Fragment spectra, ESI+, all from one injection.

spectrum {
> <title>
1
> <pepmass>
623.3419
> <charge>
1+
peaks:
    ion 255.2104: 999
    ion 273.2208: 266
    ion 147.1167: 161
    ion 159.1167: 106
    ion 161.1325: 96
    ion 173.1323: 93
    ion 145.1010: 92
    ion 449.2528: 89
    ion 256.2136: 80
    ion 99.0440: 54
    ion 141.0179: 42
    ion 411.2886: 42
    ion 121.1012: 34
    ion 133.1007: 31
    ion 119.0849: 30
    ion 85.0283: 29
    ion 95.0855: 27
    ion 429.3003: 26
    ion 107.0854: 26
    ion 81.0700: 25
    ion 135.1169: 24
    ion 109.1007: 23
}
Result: Likely formula C33H50O11 ([M+H]+, ion C33H51O11+). Likely class: Steroids and steroid derivatives. Estimated probability 0.95. RT 5.4 min.
Peak assignments: 449.2528: C25H37O7+ | 411.2886: C27H39O3+ | 273.2208: C19H29O+ | 255.2104: C19H27+ | 173.1323: C13H17+ | 161.1325: C12H17+ | 159.1167: C12H15+ | 147.1167: C11H15+ | 145.1010: C11H13+ | 141.0179: C6H5O4+ | 99.0440: C5H7O2+
Chance of each structure for C33H50O11 [M+H]+: CC1C2C(CC3C4CCC5CC(OC6OC(C(=O)O)C(O)C(O)C6O)CCC5(C)C4CCC32C)OC12CCC(C(=O)O)CO2 (in silico) 0.14 | not listed 0.86

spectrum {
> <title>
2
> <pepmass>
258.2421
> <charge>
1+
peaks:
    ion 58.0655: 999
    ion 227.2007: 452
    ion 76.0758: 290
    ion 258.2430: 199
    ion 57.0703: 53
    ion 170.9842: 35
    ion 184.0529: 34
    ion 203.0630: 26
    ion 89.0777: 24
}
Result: Likely formula C15H31NO2 ([M+H]+, ion C15H32NO2+). Likely class: Fatty Acyls. Estimated probability 0.99. RT 5.3 min.
Peak assignments: 258.2430: C15H32NO2+ (precursor) | 227.2007: C14H27O2+ | 76.0758: C3H10NO+ | 58.0655: C3H8N+ | 57.0703: C4H9+

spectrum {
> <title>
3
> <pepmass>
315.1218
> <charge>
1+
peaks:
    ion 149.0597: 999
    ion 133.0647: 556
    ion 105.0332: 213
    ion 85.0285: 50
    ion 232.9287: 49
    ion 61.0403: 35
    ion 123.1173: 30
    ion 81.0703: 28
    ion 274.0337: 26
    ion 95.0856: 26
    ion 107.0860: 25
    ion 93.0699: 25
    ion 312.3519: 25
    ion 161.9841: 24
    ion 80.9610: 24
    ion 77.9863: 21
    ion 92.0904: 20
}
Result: Likely formula C18H18O5 ([M+H]+, ion C18H19O5+). Likely class: Furanoid lignans. Estimated probability 0.92. RT 5.2 min.
Peak assignments: 149.0597: C9H9O2+ | 133.0647: C9H9O+ | 105.0332: C7H5O+ | 85.0285: C4H5O2+
Chance of each structure for C18H18O5 [M+H]+: 4-Hydroxyenterolactone, O=C1OCC(Cc2cccc(O)c2)C1Cc1ccc(O)c(O)c1 0.07 | 4'-Hydroxyenterolactone, O=C1OCC(Cc2ccc(O)c(O)c2)C1Cc1cccc(O)c1 0.05 | 5-Hydroxyenterolactone, O=C1OCC(Cc2cccc(O)c2)C1Cc1cc(O)cc(O)c1 0.04 | 6'-Hydroxyenterolactone, O=C1OCC(Cc2cc(O)ccc2O)C1Cc1cccc(O)c1 0.03 | not listed 0.81

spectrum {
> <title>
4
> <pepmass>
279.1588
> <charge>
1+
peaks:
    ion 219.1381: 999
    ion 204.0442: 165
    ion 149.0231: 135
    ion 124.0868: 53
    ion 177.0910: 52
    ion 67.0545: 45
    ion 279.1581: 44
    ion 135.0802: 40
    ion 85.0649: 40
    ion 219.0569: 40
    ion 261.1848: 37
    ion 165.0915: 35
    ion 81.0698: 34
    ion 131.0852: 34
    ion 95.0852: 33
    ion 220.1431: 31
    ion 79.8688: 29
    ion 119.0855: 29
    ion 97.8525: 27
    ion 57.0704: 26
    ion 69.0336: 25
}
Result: Ion formula C16H23O4+; adduct and structure open. Estimated probability 1.00. RT 5.3 min.
Peak assignments: 279.1581: C16H23O4+ (precursor) | 219.1381: C14H19O2+ | 177.0910: C11H13O2+ | 149.0231: C8H5O3+ | 135.0802: C9H11O+ | 85.0649: C5H9O+ | 67.0545: C5H7+

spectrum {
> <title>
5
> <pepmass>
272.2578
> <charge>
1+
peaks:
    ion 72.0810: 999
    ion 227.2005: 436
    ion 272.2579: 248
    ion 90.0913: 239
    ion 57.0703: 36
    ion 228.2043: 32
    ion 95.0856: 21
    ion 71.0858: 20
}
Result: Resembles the [M+H]+ spectrum of Lauryl diethanolamide (CCCCCCCCCCCC(=O)N(CCO)CCO, m/z 288.2533); the precursor differs by -O. So [M+H]+ of C16H33NO2. Likely change: one oxygen fewer (a deoxy form). The formula is firmer than the structure. RT 5.4 min.
Peak assignments: 272.2579: C16H34NO2+ (precursor) | 227.2005: C14H27O2+ | 95.0856: C7H11+ | 90.0913: C4H12NO+ | 72.0810: C4H10N+ | 71.0858: C5H11+ | 57.0703: C4H9+

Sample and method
Sample origin: Homo sapiens
Instrument: Q Exactive
Preparation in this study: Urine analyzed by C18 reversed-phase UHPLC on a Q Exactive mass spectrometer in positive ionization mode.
Method: C18 RP-UHPLC positive mode, Q Exactive
Clinical group: healthy
Material: urine
Project: SEED Grants - - Urine
Repository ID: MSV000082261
